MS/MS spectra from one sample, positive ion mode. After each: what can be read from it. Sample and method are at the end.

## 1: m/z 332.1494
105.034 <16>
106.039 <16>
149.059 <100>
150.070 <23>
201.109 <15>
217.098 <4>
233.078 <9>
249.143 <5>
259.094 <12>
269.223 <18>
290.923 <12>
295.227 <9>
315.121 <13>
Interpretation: The ion is C18H22NO5+. (p = 0.90). It comes off at 4.3 min.
Fragment ions: 105.034 C7H5O+; 149.059 C9H9O2+; 259.094 C15H15O4+ (C3H7NO lost); 315.121 C18H19O5+ (NH3 lost)

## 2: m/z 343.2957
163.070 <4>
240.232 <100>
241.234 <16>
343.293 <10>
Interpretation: The ion is C19H39N2O3+. Likely class: Carboxylic acids and derivatives. (p = 1.00). It comes off at 4.6 min.
Fragment ions: 240.232 C15H30NO+; 343.293 C19H39N2O3+ (precursor)

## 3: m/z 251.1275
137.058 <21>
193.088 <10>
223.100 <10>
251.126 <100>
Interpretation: The ion is C14H19O4+. (p = 0.93). It comes off at 7.8 min.
Fragment ions: 137.058 C8H9O2+; 251.126 C14H19O4+ (precursor)

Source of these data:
Mass spectrometer: maXis
Run type: blank
Study: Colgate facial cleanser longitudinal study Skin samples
